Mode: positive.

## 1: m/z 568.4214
1) add_peak(81.0701, 3) "C6H9+"
2) add_peak(93.0700, 2) "C7H9+"
3) add_peak(95.0856, 8) "C7H11+"
4) add_peak(107.0855, 3) "C8H11+"
5) add_peak(110.0966, 3) "C7H12N+"
6) add_peak(116.0707, 3) "C5H10NO2+"
7) add_peak(119.0856, 3) "C9H11+"
8) add_peak(121.1013, 3) "C9H13+"
9) add_peak(133.1013, 3) "C10H13+"
10) add_peak(138.0915, 3) "C8H12NO+"
11) add_peak(147.1170, 3) "C11H15+"
12) add_peak(170.1178, 13) "C9H16NO2+"
13) add_peak(238.1805, 4) "C14H24NO2+"
14) add_peak(298.2382, 2) "C17H32NO3+"
15) add_peak(308.2225, 5) "C18H30NO3+"
16) add_peak(326.2329, 8) "C18H32NO4+"
17) add_peak(444.3476, 4)
18) add_peak(462.3583, 5) "C28H48NO4+ loss of C4H10O3"
19) add_peak(480.3693, 3) "C28H50NO5+ loss of C4H8O2"
20) add_peak(532.3999, 10) "C32H54NO5+ loss of 2 H2O"
21) add_peak(550.4108, 25) "C32H56NO6+ loss of H2O"
22) add_peak(568.4218, 100) "precursor"
Interpretation: Composition C32H58NO7+; not identified further. Estimated probability 0.99. RT = 8.8 min

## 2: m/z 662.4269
1) add_peak(79.0546, 7) "C6H7+"
2) add_peak(81.0702, 8) "C6H9+"
3) add_peak(83.0494, 7) "C5H7O+"
4) add_peak(91.0545, 7) "C7H7+"
5) add_peak(93.0701, 12) "C7H9+"
6) add_peak(95.0493, 9) "C6H7O+"
7) add_peak(95.0857, 8) "C7H11+"
8) add_peak(96.0446, 28) "C5H6NO+"
9) add_peak(105.0700, 11) "C8H9+"
10) add_peak(107.0858, 9) "C8H11+"
11) add_peak(119.0858, 11) "C9H11+"
12) add_peak(121.1015, 6) "C9H13+"
13) add_peak(131.0857, 9) "C10H11+"
14) add_peak(133.1014, 8) "C10H13+"
15) add_peak(145.1013, 9) "C11H13+"
16) add_peak(186.0763, 14) "C8H12NO4+"
17) add_peak(192.1386, 31) "C12H18NO+"
18) add_peak(193.1420, 12)
19) add_peak(562.3380, 7) "C31H48NO8+ loss of C6H12O"
20) add_peak(612.3914, 8) "C36H54NO7+ loss of CH6O2"
21) add_peak(630.4009, 84) "C36H56NO8+ loss of CH4O"
22) add_peak(662.4286, 100) "precursor"
Interpretation: Composition C37H60NO9+; not identified further. Estimated probability 0.97. RT = 8.9 min

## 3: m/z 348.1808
1) add_peak(91.0544, 10) "C7H7+"
2) add_peak(158.0965, 5) "C11H12N+ loss of C8H14O5"
3) add_peak(214.1229, 69) "C14H16NO+ loss of C5H10O4"
4) add_peak(242.1178, 30) "C15H16NO2+ loss of C4H10O3"
5) add_peak(246.1492, 57) "C15H20NO2+ loss of C4H6O3"
6) add_peak(256.2638, 6)
7) add_peak(262.1442, 8) "C15H20NO3+ loss of C4H6O2"
8) add_peak(274.1441, 100) "C16H20NO3+ loss of C3H6O2"
9) add_peak(284.1284, 20) "C17H18NO3+ loss of C2H8O2"
10) add_peak(316.1548, 85) "C18H22NO4+ loss of CH4O"
11) add_peak(348.1828, 15) "precursor"
Interpretation: C19H26NO5+; most likely C19H25NO5 as [M+H]+. No structure assigned. Estimated probability 0.98. RT = 8.9 min

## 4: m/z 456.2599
1) add_peak(81.0701, 68) "C6H9+"
2) add_peak(95.0492, 63) "C6H7O+"
3) add_peak(95.0857, 61) "C7H11+"
4) add_peak(107.0856, 65) "C8H11+"
5) add_peak(109.0649, 77) "C7H9O+"
6) add_peak(119.0857, 69) "C9H11+"
7) add_peak(133.1012, 61) "C10H13+"
8) add_peak(135.0806, 67) "C9H11O+"
9) add_peak(287.1283, 69)
10) add_peak(301.1442, 77)
11) add_peak(311.1648, 60) "C20H23O3+ loss of C3H15NO5"
12) add_peak(329.1383, 67)
13) add_peak(329.1752, 64) "C20H25O4+ loss of C3H13NO4"
14) add_peak(347.1490, 72)
15) add_peak(357.1708, 61) "C21H25O5+ loss of C2H13NO3"
16) add_peak(361.1647, 63) "C20H25O6+ loss of C3H13NO2"
17) add_peak(379.1744, 62)
18) add_peak(389.1582, 72)
19) add_peak(389.1969, 100) "C22H29O6+ loss of CH9NO2"
20) add_peak(407.1633, 95)
21) add_peak(407.2093, 64)
22) add_peak(421.2299, 75)
Interpretation: C23H38NO8+; most likely C23H34O8 as [M+NH4]+. No structure assigned. Estimated probability 0.96. RT = 9.1 min

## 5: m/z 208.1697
1) add_peak(79.0545, 27) "C6H7+ loss of C7H15NO"
2) add_peak(81.0702, 34) "C6H9+ loss of C7H13NO"
3) add_peak(82.0654, 13) "C5H8N+ loss of C8H14O"
4) add_peak(83.0858, 8) "C6H11+ loss of C7H11NO"
5) add_peak(84.0811, 12) "C5H10N+ loss of C8H12O"
6) add_peak(84.9599, 30)
7) add_peak(93.0700, 32) "C7H9+ loss of C6H13NO"
8) add_peak(95.0857, 30) "C7H11+ loss of C6H11NO"
9) add_peak(96.0809, 23) "C6H10N+ loss of C7H12O"
10) add_peak(98.0965, 8) "C6H12N+ loss of C7H10O"
11) add_peak(107.0857, 29) "C8H11+ loss of C5H11NO"
12) add_peak(110.0966, 28) "C7H12N+ loss of C6H10O"
13) add_peak(121.1013, 22) "C9H13+ loss of C4H9NO"
14) add_peak(124.1123, 36) "C8H14N+ loss of C5H8O"
15) add_peak(138.1279, 23) "C9H16N+ loss of C4H6O"
16) add_peak(143.9971, 11)
17) add_peak(152.1071, 25) "C9H14NO+ loss of C4H8"
18) add_peak(163.1483, 11) "C12H19+ loss of CH3NO"
19) add_peak(173.1331, 9) "C13H17+ loss of H2O + NH3"
20) add_peak(180.1017, 18)
21) add_peak(180.1749, 100) "C12H22N+ loss of CO"
22) add_peak(208.1692, 17) "precursor"
Interpretation: Ion formula probably C13H22NO+. Estimated probability 0.58. RT = 9.2 min

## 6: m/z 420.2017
1) add_peak(81.0701, 14) "C6H9+"
2) add_peak(85.0650, 27) "C5H9O+"
3) add_peak(109.0650, 24) "C7H9O+"
4) add_peak(115.0391, 40) "C5H7O3+"
5) add_peak(126.0915, 17)
6) add_peak(127.0755, 23) "C7H11O2+"
7) add_peak(137.0599, 14) "C8H9O2+"
8) add_peak(215.0706, 23) "C13H11O3+"
9) add_peak(244.0735, 13) "C14H12O4+•"
10) add_peak(251.1070, 13)
11) add_peak(269.1176, 41) "C17H17O3+ loss of C5H13NO4"
12) add_peak(275.0914, 14) "C15H15O5+ loss of C7H15NO2"
13) add_peak(283.1333, 14) "C18H19O3+ loss of C4H11NO4"
14) add_peak(293.1178, 17) "C19H17O3+ loss of C3H13NO4"
15) add_peak(297.1126, 31)
16) add_peak(311.1281, 95) "C19H19O4+ loss of C3H11NO3"
17) add_peak(325.1444, 14) "C20H21O4+ loss of C2H9NO3"
18) add_peak(329.1389, 26) "C19H21O5+ loss of C3H9NO2"
19) add_peak(339.1222, 19) "C20H19O5+ loss of C2H11NO2"
20) add_peak(343.1548, 42) "C20H23O5+ loss of C2H7NO2"
21) add_peak(371.1483, 24)
22) add_peak(403.1750, 100) "C22H27O7+ loss of NH3"
Interpretation: C22H30NO7+; most likely C22H26O7 as [M+NH4]+. No structure assigned. Estimated probability 0.99. RT = 9.3 min

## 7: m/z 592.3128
1) add_peak(79.0545, 73) "C6H7+"
2) add_peak(81.0701, 62) "C6H9+"
3) add_peak(91.0543, 94) "C7H7+"
4) add_peak(93.0701, 67) "C7H9+"
5) add_peak(95.0493, 79) "C6H7O+"
6) add_peak(95.0857, 100) "C7H11+"
7) add_peak(105.0701, 90) "C8H9+"
8) add_peak(109.0649, 69) "C7H9O+"
9) add_peak(119.0857, 88) "C9H11+"
10) add_peak(121.0650, 98) "C8H9O+"
11) add_peak(123.0806, 58) "C8H11O+"
12) add_peak(131.0857, 93) "C10H11+"
13) add_peak(133.0647, 66) "C9H9O+"
14) add_peak(137.0599, 72) "C8H9O2+"
15) add_peak(145.0650, 57) "C10H9O+"
16) add_peak(145.1014, 63) "C11H13+"
17) add_peak(147.0807, 89) "C10H11O+"
18) add_peak(151.0756, 62) "C9H11O2+"
19) add_peak(159.0808, 84) "C11H11O+"
20) add_peak(161.0601, 62) "C10H9O2+"
21) add_peak(173.0962, 74) "C12H13O+"
22) add_peak(215.1072, 56) "C14H15O2+"
Interpretation: C31H46NO10+; most likely C31H42O10 as [M+NH4]+. No structure assigned. Estimated probability 0.91. RT = 9.3 min

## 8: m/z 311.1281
1) add_peak(91.0544, 100) "C7H7+"
2) add_peak(145.1014, 5) "C11H13+ loss of C8H6O4"
3) add_peak(149.0236, 9) "C8H5O3+ loss of C11H14O"
4) add_peak(209.1174, 19)
5) add_peak(237.1122, 16)
Interpretation: Composition C19H19O4+; not identified further. Estimated probability 0.91. RT = 9.4 min

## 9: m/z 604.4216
1) add_peak(79.0545, 5) "C6H7+"
2) add_peak(81.0702, 7) "C6H9+"
3) add_peak(83.0494, 5) "C5H7O+"
4) add_peak(91.0543, 6) "C7H7+"
5) add_peak(93.0700, 10) "C7H9+"
6) add_peak(95.0493, 5) "C6H7O+"
7) add_peak(95.0857, 7) "C7H11+"
8) add_peak(96.0445, 13) "C5H6NO+"
9) add_peak(105.0700, 9) "C8H9+"
10) add_peak(107.0857, 9) "C8H11+"
11) add_peak(119.0858, 9) "C9H11+"
12) add_peak(121.1013, 6) "C9H13+"
13) add_peak(128.0708, 35) "C6H10NO2+"
14) add_peak(131.0858, 8) "C10H11+"
15) add_peak(133.1014, 7) "C10H13+"
16) add_peak(145.1014, 8) "C11H13+"
17) add_peak(157.1015, 5) "C12H13+"
18) add_peak(171.1168, 5) "C13H15+"
19) add_peak(504.3326, 5) "C29H46NO6+ loss of C6H12O"
20) add_peak(554.3849, 10) "C34H52NO5+ loss of CH6O2"
21) add_peak(572.3957, 100) "C34H54NO6+ loss of CH4O"
22) add_peak(604.4222, 87) "precursor"
Interpretation: Composition C35H58NO7+; not identified further. Estimated probability 0.99. RT = 9.4 min

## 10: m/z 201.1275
1) add_peak(81.0702, 7) "C6H9+ loss of C8H8O"
2) add_peak(95.0857, 4) "C7H11+ loss of C7H6O"
3) add_peak(99.0805, 4) "C6H11O+ loss of C8H6"
4) add_peak(109.1014, 4) "C8H13+ loss of C6H4O"
5) add_peak(119.0857, 4) "C9H11+ loss of C5H6O"
6) add_peak(123.1169, 7)
7) add_peak(128.1435, 5)
8) add_peak(131.0857, 4) "C10H11+ loss of C4H6O"
9) add_peak(133.1013, 3) "C10H13+ loss of C4H4O"
10) add_peak(141.1275, 49)
11) add_peak(143.0856, 3) "C11H11+ loss of C3H6O"
12) add_peak(145.1015, 5) "C11H13+ loss of C3H4O"
13) add_peak(157.1013, 3) "C12H13+ loss of C2H4O"
14) add_peak(158.1091, 3)
15) add_peak(159.0812, 3) "C11H11O+ loss of C3H6"
16) add_peak(159.1171, 14) "C12H15+ loss of C2H2O"
17) add_peak(169.1226, 14)
18) add_peak(173.0964, 4) "C12H13O+ loss of C2H4"
19) add_peak(173.1328, 3) "C13H17+ loss of CO"
20) add_peak(183.1169, 5) "C14H15+ loss of H2O"
21) add_peak(186.1042, 70) "C13H14O+•"
22) add_peak(201.1276, 100) "precursor"
Interpretation: Composition C14H17O+; not identified further. Estimated probability 0.97. RT = 9.5 min

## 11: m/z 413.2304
1) add_peak(83.0858, 22) "C6H11+"
2) add_peak(89.0599, 5) "C4H9O2+"
3) add_peak(98.9843, 38) "H4O4P+"
4) add_peak(101.0962, 22) "C6H13O+"
5) add_peak(115.0755, 11) "C6H11O2+"
6) add_peak(125.0000, 16) "C2H6O4P+"
7) add_peak(143.0106, 48) "C2H8O5P+"
8) add_peak(169.0263, 4) "C4H10O5P+"
9) add_peak(187.0368, 5) "C4H12O6P+"
10) add_peak(199.0732, 27) "C6H16O5P+"
11) add_peak(243.0996, 100) "C8H20O6P+ loss of C10H18O2"
12) add_peak(299.1621, 8) "C12H28O6P+ loss of C6H10O2"
13) add_peak(343.1885, 40) "C14H32O7P+ loss of C4H6O"
Interpretation: C18H38O8P+; most likely C18H37O8P as [M+H]+. No structure assigned. Estimated probability 0.93. RT = 9.5 min

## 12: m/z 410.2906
1) add_peak(79.0545, 52) "C6H7+"
2) add_peak(81.0701, 70) "C6H9+"
3) add_peak(85.0650, 89) "C5H9O+"
4) add_peak(91.0543, 79) "C7H7+"
5) add_peak(93.0700, 68) "C7H9+"
6) add_peak(105.0700, 65) "C8H9+"
7) add_peak(107.0856, 52) "C8H11+"
8) add_peak(117.0700, 82) "C9H9+"
9) add_peak(119.0857, 71) "C9H11+"
10) add_peak(129.0699, 61) "C10H9+"
11) add_peak(131.0857, 100) "C10H11+"
12) add_peak(141.0700, 53) "C11H9+"
13) add_peak(143.0857, 76) "C11H11+"
14) add_peak(145.1013, 64) "C11H13+"
15) add_peak(157.1013, 66) "C12H13+"
16) add_peak(159.1171, 52) "C12H15+"
17) add_peak(169.1013, 70) "C13H13+"
18) add_peak(171.1170, 59) "C13H15+"
19) add_peak(181.1013, 56) "C14H13+"
20) add_peak(183.1170, 72) "C14H15+"
21) add_peak(185.1326, 60) "C14H17+"
22) add_peak(209.1330, 57) "C16H17+"
Interpretation: Composition C23H40NO5+; not identified further. Estimated probability 1.00. RT = 9.6 min

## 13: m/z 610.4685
1) add_peak(81.0702, 5) "C6H9+"
2) add_peak(93.0701, 4) "C7H9+"
3) add_peak(95.0493, 5) "C6H7O+"
4) add_peak(95.0857, 8) "C7H11+"
5) add_peak(96.0810, 4) "C6H10N+"
6) add_peak(105.0701, 4) "C8H9+"
7) add_peak(107.0857, 6) "C8H11+"
8) add_peak(109.0650, 4) "C7H9O+"
9) add_peak(109.1014, 5) "C8H13+"
10) add_peak(111.0806, 6) "C7H11O+"
11) add_peak(119.0858, 5) "C9H11+"
12) add_peak(121.1014, 5) "C9H13+"
13) add_peak(133.1015, 5) "C10H13+"
14) add_peak(135.1172, 3) "C10H15+"
15) add_peak(147.1170, 4) "C11H15+"
16) add_peak(170.1179, 20) "C9H16NO2+"
17) add_peak(308.2225, 5) "C18H30NO3+"
18) add_peak(326.2331, 6) "C18H32NO4+"
19) add_peak(556.4377, 4) "C35H58NO4+ loss of 3 H2O"
20) add_peak(574.4485, 14) "C35H60NO5+ loss of 2 H2O"
21) add_peak(592.4585, 31) "C35H62NO6+ loss of H2O"
22) add_peak(610.4692, 100) "precursor"
Interpretation: Ion formula probably C35H64NO7+. Estimated probability 0.86. RT = 9.8 min.
Chance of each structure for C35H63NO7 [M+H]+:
CCCCCCCCCCCCC(O)C1CCC(C(O)CCCCC(CCCCCC(O)CC2=CC(C)OC2=O)=NO)O1 0.13
other 0.87

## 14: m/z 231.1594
1) add_peak(79.0545, 12) "C6H7+ loss of C6H16O4"
2) add_peak(81.0701, 15) "C6H9+ loss of C6H14O4"
3) add_peak(83.0857, 17) "C6H11+ loss of C6H12O4"
4) add_peak(93.0700, 16) "C7H9+ loss of C5H14O4"
5) add_peak(97.1013, 78) "C7H13+ loss of C5H10O4"
6) add_peak(101.0598, 15) "C5H9O2+ loss of C7H14O2"
7) add_peak(107.0856, 37) "C8H11+ loss of C4H12O4"
8) add_peak(111.0442, 17) "C6H7O2+ loss of C6H16O2"
9) add_peak(111.1169, 7) "C8H15+ loss of C4H8O4"
10) add_peak(121.1013, 36) "C9H13+ loss of C3H10O4"
11) add_peak(125.0962, 100) "C8H13O+ loss of C4H10O3"
12) add_peak(129.0547, 26) "C6H9O3+ loss of C6H14O"
13) add_peak(135.0805, 27) "C9H11O+ loss of C3H12O3"
14) add_peak(139.1119, 49) "C9H15O+ loss of C3H8O3"
15) add_peak(147.0653, 24) "C6H11O4+ loss of C6H12"
16) add_peak(149.0963, 11) "C10H13O+ loss of C2H10O3"
17) add_peak(153.0912, 25) "C9H13O2+ loss of C3H10O2"
18) add_peak(157.1224, 10) "C9H17O2+ loss of C3H6O2"
19) add_peak(171.1018, 13) "C9H15O3+ loss of C3H8O"
20) add_peak(171.1381, 11) "C10H19O2+ loss of C2H4O2"
21) add_peak(203.1278, 39) "C10H19O4+ loss of C2H4"
22) add_peak(217.1438, 59) "C11H21O4+ loss of CH2"
Interpretation: C12H23O4+; most likely C12H22O4 as [M+H]+. No structure assigned. Estimated probability 0.97. RT = 9.9 min

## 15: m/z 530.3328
1) add_peak(81.0702, 45) "C6H9+"
2) add_peak(91.0543, 38) "C7H7+"
3) add_peak(93.0701, 42) "C7H9+"
4) add_peak(95.0857, 48) "C7H11+"
5) add_peak(105.0700, 57) "C8H9+"
6) add_peak(107.0857, 39) "C8H11+"
7) add_peak(109.1014, 38) "C8H13+"
8) add_peak(119.0857, 61) "C9H11+"
9) add_peak(121.1013, 50) "C9H13+"
10) add_peak(131.0857, 33) "C10H11+"
11) add_peak(133.1014, 59) "C10H13+"
12) add_peak(135.1170, 39) "C10H15+"
13) add_peak(145.1014, 38) "C11H13+"
14) add_peak(147.1171, 57) "C11H15+"
15) add_peak(159.1172, 51) "C12H15+"
16) add_peak(161.1328, 94) "C12H17+"
17) add_peak(171.1171, 46) "C13H15+"
18) add_peak(173.1328, 39) "C13H17+"
19) add_peak(175.1483, 70) "C13H19+"
20) add_peak(185.1326, 32) "C14H17+"
21) add_peak(241.1955, 95) "C18H25+"
22) add_peak(259.2061, 100)
Interpretation: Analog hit: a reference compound | C=C1C(OC2OC(CO)C(O)C(O)C2O)CC2C(C)(C)C(O)CCC2(C)C1CCC(C)=CCO | [M+NH4]+ | delta +27.9949 | +CO. Formula C27H44O9, [M+NH4]+. The scaffold is a hypothesis. RT = 9.9 min

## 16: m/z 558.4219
1) add_peak(81.0702, 10) "C6H9+"
2) add_peak(85.1015, 18) "C6H13+"
3) add_peak(87.0444, 7) "C4H7O2+"
4) add_peak(89.0599, 100) "C4H9O2+"
5) add_peak(93.0700, 10) "C7H9+"
6) add_peak(95.0494, 9) "C6H7O+"
7) add_peak(95.0857, 10) "C7H11+"
8) add_peak(105.0701, 9) "C8H9+"
9) add_peak(107.0859, 10) "C8H11+"
10) add_peak(109.0651, 8) "C7H9O+"
11) add_peak(109.1015, 8) "C8H13+"
12) add_peak(117.0912, 8) "C6H13O2+"
13) add_peak(119.0858, 9) "C9H11+"
14) add_peak(123.0805, 8) "C8H11O+"
15) add_peak(133.0862, 55) "C6H13O3+"
16) add_peak(133.1007, 7) "C10H13+"
17) add_peak(135.0806, 9) "C9H11O+"
18) add_peak(149.0964, 8) "C10H13O+"
19) add_peak(159.1172, 7) "C12H15+"
20) add_peak(177.1126, 16) "C8H17O4+"
21) add_peak(215.2007, 8) "C13H27O2+"
22) add_peak(541.3943, 7) "C27H57O10+ loss of NH3"
Interpretation: C27H60NO10+; most likely C27H56O10 as [M+NH4]+. No structure assigned. Estimated probability 0.96. RT = 10.1 min.
Chance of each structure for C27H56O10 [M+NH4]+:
CCCCCCCCCOCCOCCOCCOCCOCCOCCOCCOCCOCCO 0.19
other 0.81

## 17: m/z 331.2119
1) add_peak(81.0701, 24) "C6H9+"
2) add_peak(93.0700, 28) "C7H9+"
3) add_peak(95.0856, 23) "C7H11+"
4) add_peak(97.0649, 14) "C6H9O+"
5) add_peak(107.0856, 18) "C8H11+"
6) add_peak(109.1013, 18) "C8H13+"
7) add_peak(111.0442, 46) "C6H7O2+"
8) add_peak(115.0755, 29) "C6H11O2+"
9) add_peak(119.0856, 14) "C9H11+"
10) add_peak(121.1013, 40) "C9H13+"
11) add_peak(129.0547, 30) "C6H9O3+"
12) add_peak(133.1013, 18) "C10H13+ loss of C7H18O6"
13) add_peak(135.1170, 18) "C10H15+ loss of C7H16O6"
14) add_peak(139.1119, 27) "C9H15O+ loss of C8H16O5"
15) add_peak(143.0705, 21) "C7H11O3+ loss of C10H20O3"
16) add_peak(147.1170, 16) "C11H15+ loss of C6H16O6"
17) add_peak(161.0811, 20) "C7H13O4+ loss of C10H18O2"
18) add_peak(213.1641, 15) "C16H21+ loss of CH10O6"
19) add_peak(231.1748, 14) "C16H23O+ loss of CH8O5"
20) add_peak(249.1853, 100) "C16H25O2+ loss of CH6O4"
21) add_peak(281.2119, 27)
22) add_peak(282.2149, 62)
Interpretation: C17H31O6+; most likely C17H30O6 as [M+H]+. No structure assigned. Estimated probability 0.93. RT = 10.3 min

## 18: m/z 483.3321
1) add_peak(79.0545, 26) "C6H7+"
2) add_peak(81.0702, 37) "C6H9+"
3) add_peak(83.0494, 46) "C5H7O+"
4) add_peak(93.0701, 36) "C7H9+"
5) add_peak(95.0857, 48) "C7H11+"
6) add_peak(97.0650, 26) "C6H9O+"
7) add_peak(107.0856, 37) "C8H11+"
8) add_peak(109.1014, 38) "C8H13+"
9) add_peak(119.0857, 26) "C9H11+"
10) add_peak(121.1013, 40) "C9H13+"
11) add_peak(125.0599, 100) "C7H9O2+"
12) add_peak(133.1013, 37) "C10H13+"
13) add_peak(135.1170, 57) "C10H15+"
14) add_peak(143.0705, 63) "C7H11O3+"
15) add_peak(145.1014, 31) "C11H13+"
16) add_peak(147.1170, 34) "C11H15+"
17) add_peak(159.1171, 29) "C12H15+"
18) add_peak(173.1328, 29) "C13H17+"
19) add_peak(175.1483, 26) "C13H19+"
20) add_peak(429.3009, 30) "C27H41O4+ loss of 3 H2O"
21) add_peak(447.3106, 46) "C27H43O5+ loss of 2 H2O"
22) add_peak(465.3222, 79) "C27H45O6+ loss of H2O"
Interpretation: Composition C27H47O7+; not identified further. Estimated probability 0.99. RT = 10.3 min

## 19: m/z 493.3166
1) add_peak(81.0702, 56) "C6H9+"
2) add_peak(93.0701, 50) "C7H9+"
3) add_peak(95.0493, 60) "C6H7O+"
4) add_peak(95.0857, 38) "C7H11+"
5) add_peak(105.0700, 36) "C8H9+"
6) add_peak(107.0857, 47) "C8H11+"
7) add_peak(109.0650, 41) "C7H9O+"
8) add_peak(109.1014, 73) "C8H13+"
9) add_peak(119.0857, 32) "C9H11+"
10) add_peak(121.1013, 48) "C9H13+"
11) add_peak(123.1170, 42) "C9H15+"
12) add_peak(133.1014, 30) "C10H13+"
13) add_peak(135.1171, 27) "C10H15+"
14) add_peak(145.1014, 65) "C11H13+"
15) add_peak(147.1170, 23) "C11H15+"
16) add_peak(151.1121, 39) "C10H15O+"
17) add_peak(159.1171, 55) "C12H15+"
18) add_peak(183.1170, 30) "C14H15+"
19) add_peak(187.1121, 27) "C13H15O+"
20) add_peak(193.1590, 100) "C13H21O+"
21) add_peak(219.1384, 35) "C14H19O2+"
22) add_peak(458.2841, 44)
Interpretation: Composition C28H45O7+; not identified further. Estimated probability 1.00. RT = 10.3 min

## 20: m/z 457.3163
1) add_peak(81.0701, 13) "C6H9+"
2) add_peak(83.0494, 8) "C5H7O+"
3) add_peak(93.0700, 11) "C7H9+"
4) add_peak(95.0493, 42) "C6H7O+"
5) add_peak(95.0856, 8) "C7H11+"
6) add_peak(107.0857, 9) "C8H11+"
7) add_peak(109.0650, 15) "C7H9O+"
8) add_peak(109.1013, 100) "C8H13+"
9) add_peak(121.1013, 9) "C9H13+"
10) add_peak(123.1169, 9) "C9H15+"
11) add_peak(135.1170, 10) "C10H15+"
12) add_peak(137.0599, 25) "C8H9O2+"
13) add_peak(141.0911, 16) "C8H13O2+"
14) add_peak(145.1014, 6) "C11H13+"
15) add_peak(151.1120, 9) "C10H15O+"
16) add_peak(159.1171, 13) "C12H15+"
17) add_peak(169.0862, 50) "C9H13O3+"
18) add_peak(177.1276, 7) "C12H17O+"
19) add_peak(193.1589, 16) "C13H21O+"
20) add_peak(195.1382, 8) "C12H19O2+"
21) add_peak(335.2220, 6)
22) add_peak(421.2953, 9) "C25H41O5+ loss of 2 H2O"
Interpretation: Ion formula probably C25H45O7+. Estimated probability 0.80. RT = 10.4 min

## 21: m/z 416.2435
1) add_peak(81.0681, 23)
2) add_peak(95.0834, 35)
3) add_peak(107.0833, 21)
4) add_peak(109.0990, 31)
5) add_peak(121.0988, 33)
6) add_peak(123.1144, 18)
7) add_peak(129.0522, 16)
8) add_peak(135.1143, 28)
9) add_peak(137.1300, 21)
10) add_peak(191.1797, 47) "C14H23+"
11) add_peak(256.0974, 14) "C15H14NO3+ loss of C9H20O2"
12) add_peak(262.1075, 16) "C14H16NO4+ loss of C10H18O"
13) add_peak(274.1078, 19) "C15H16NO4+ loss of C9H18O"
14) add_peak(289.2161, 29) "C19H29O2+ loss of C5H5NO3"
15) add_peak(316.1553, 16) "C18H22NO4+ loss of C6H12O"
16) add_peak(317.2112, 25) "C20H29O3+ loss of C4H5NO2"
17) add_peak(335.2220, 25) "C20H31O4+ loss of C4H3NO"
18) add_peak(349.2367, 21) "C21H33O4+ loss of C3HNO"
19) add_peak(354.2436, 25) "C23H32NO2+ loss of CH2O3"
20) add_peak(380.2231, 18) "C24H30NO3+ loss of 2 H2O"
21) add_peak(398.2332, 100) "C24H32NO4+ loss of H2O"
22) add_peak(416.2441, 88) "precursor"
Interpretation: Composition C24H34NO5+; not identified further. Estimated probability 0.99. RT = 10.4 min

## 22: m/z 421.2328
1) add_peak(81.0701, 3) "C6H9+"
2) add_peak(93.0702, 2) "C7H9+"
3) add_peak(95.0493, 2) "C6H7O+"
4) add_peak(95.0857, 3) "C7H11+"
5) add_peak(105.0700, 2) "C8H9+"
6) add_peak(107.0857, 3) "C8H11+"
7) add_peak(109.0650, 2) "C7H9O+"
8) add_peak(109.1014, 3) "C8H13+"
9) add_peak(119.0860, 2) "C9H11+"
10) add_peak(121.1013, 2) "C9H13+"
11) add_peak(123.0807, 2) "C8H11O+"
12) add_peak(123.1169, 2) "C9H15+"
13) add_peak(133.1014, 2) "C10H13+"
14) add_peak(135.0807, 2) "C9H11O+"
15) add_peak(141.0891, 2) "C6H14NaO2+"
16) add_peak(145.1016, 2) "C11H13+"
17) add_peak(146.9820, 36) "C2H5NaO4P+"
18) add_peak(149.0965, 2) "C10H13O+"
19) add_peak(203.0448, 6) "C6H13NaO4P+"
20) add_peak(221.0553, 12) "C6H15NaO5P+"
21) add_peak(321.1444, 30) "C12H27NaO6P+ loss of C6H12O"
22) add_peak(421.2325, 100) "precursor"
Interpretation: C18H39NaO7P+; most likely C18H39O7P as [M+Na]+. No structure assigned. Estimated probability 0.94. RT = 10.5 min.
Chance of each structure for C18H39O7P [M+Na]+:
Tri(butoxyethyl)phosphate, CCCCOCCOP(=O)(OCCOCCCC)OCCOCCCC 0.16
other 0.84

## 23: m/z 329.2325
1) add_peak(81.0701, 20) "C6H9+"
2) add_peak(83.0858, 9) "C6H11+"
3) add_peak(93.0700, 14) "C7H9+"
4) add_peak(95.0857, 34) "C7H11+"
5) add_peak(107.0857, 13) "C8H11+"
6) add_peak(109.0650, 9) "C7H9O+"
7) add_peak(109.1013, 23) "C8H13+"
8) add_peak(111.0442, 29) "C6H7O2+"
9) add_peak(111.0806, 9) "C7H11O+"
10) add_peak(119.0857, 8) "C9H11+"
11) add_peak(121.1013, 19) "C9H13+"
12) add_peak(135.0805, 8) "C9H11O+ loss of C9H22O4"
13) add_peak(135.1169, 15) "C10H15+ loss of C8H18O5"
14) add_peak(191.1796, 9) "C14H23+ loss of C4H10O5"
15) add_peak(201.1640, 10) "C15H21+ loss of C3H12O5"
16) add_peak(209.1903, 42) "C14H25O+ loss of C4H8O4"
17) add_peak(219.1747, 8) "C15H23O+ loss of C3H10O4"
18) add_peak(237.1852, 25) "C15H25O2+ loss of C3H8O3"
19) add_peak(247.1697, 12) "C16H23O2+ loss of C2H10O3"
20) add_peak(265.1801, 53) "C16H25O3+ loss of C2H8O2"
21) add_peak(279.2318, 14)
22) add_peak(283.1907, 100) "C16H27O4+ loss of C2H6O"
Interpretation: C18H33O5+; most likely C18H32O5 as [M+H]+. No structure assigned. Estimated probability 0.86. RT = 10.6 min

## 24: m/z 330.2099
1) add_peak(81.0701, 5) "C6H9+"
2) add_peak(90.0551, 36) "C3H8NO2+"
3) add_peak(91.0543, 8) "C7H7+"
4) add_peak(93.0700, 6) "C7H9+"
5) add_peak(95.0856, 8) "C7H11+"
6) add_peak(102.0914, 8) "C5H12NO+"
7) add_peak(107.0856, 6) "C8H11+"
8) add_peak(109.1013, 7) "C8H13+"
9) add_peak(127.0577, 9) "C7H11S+"
10) add_peak(135.1169, 14) "C10H15+ loss of C7H17NO3S"
11) add_peak(169.1047, 100) "C10H17S+ loss of C7H15NO3"
12) add_peak(186.1313, 15) "C10H20NS+ loss of C7H12O3"
13) add_peak(217.1953, 8) "C16H25+ loss of CH7NO3S"
14) add_peak(229.1260, 47) "C12H21O2S+ loss of C5H11NO"
15) add_peak(235.2059, 12) "C16H27O+ loss of CH5NO2S"
16) add_peak(246.1526, 25) "C12H24NO2S+ loss of C5H8O"
17) add_peak(263.2008, 38) "C17H27O2+ loss of H5NOS"
18) add_peak(270.1889, 25) "C15H28NOS+ loss of C2H4O2"
19) add_peak(281.2114, 15) "C17H29O3+ loss of H3NS"
20) add_peak(295.2274, 9)
21) add_peak(299.2219, 10)
22) add_peak(312.2535, 6)
Interpretation: C17H32NO3S+; most likely C17H31NO3S as [M+H]+. No structure assigned. Estimated probability 0.90. RT = 10.6 min

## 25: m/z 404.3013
1) add_peak(81.0702, 73) "C6H9+"
2) add_peak(93.0700, 42) "C7H9+"
3) add_peak(95.0858, 77) "C7H11+"
4) add_peak(97.0649, 35) "C6H9O+"
5) add_peak(107.0857, 60) "C8H11+"
6) add_peak(109.0651, 37) "C7H9O+"
7) add_peak(109.1014, 68) "C8H13+"
8) add_peak(111.0443, 54) "C6H7O2+"
9) add_peak(111.0805, 33) "C7H11O+"
10) add_peak(115.0756, 34) "C6H11O2+"
11) add_peak(119.0857, 38) "C9H11+"
12) add_peak(121.1013, 63) "C9H13+"
13) add_peak(123.1172, 37) "C9H15+"
14) add_peak(125.0965, 39) "C8H13O+"
15) add_peak(133.1015, 49) "C10H13+"
16) add_peak(135.1171, 45) "C10H15+"
17) add_peak(147.1172, 37) "C11H15+"
18) add_peak(149.0967, 32) "C10H13O+"
19) add_peak(151.1118, 32) "C10H15O+"
20) add_peak(259.1895, 32)
21) add_peak(277.2172, 52) "C18H29O2+ loss of C3H13NO4"
22) add_peak(305.2115, 100) "C19H29O3+ loss of C2H13NO3"
Interpretation: C21H42NO6+; most likely C21H38O6 as [M+NH4]+. No structure assigned. Estimated probability 0.97. RT = 10.7 min

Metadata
MS platform: Q Exactive
Study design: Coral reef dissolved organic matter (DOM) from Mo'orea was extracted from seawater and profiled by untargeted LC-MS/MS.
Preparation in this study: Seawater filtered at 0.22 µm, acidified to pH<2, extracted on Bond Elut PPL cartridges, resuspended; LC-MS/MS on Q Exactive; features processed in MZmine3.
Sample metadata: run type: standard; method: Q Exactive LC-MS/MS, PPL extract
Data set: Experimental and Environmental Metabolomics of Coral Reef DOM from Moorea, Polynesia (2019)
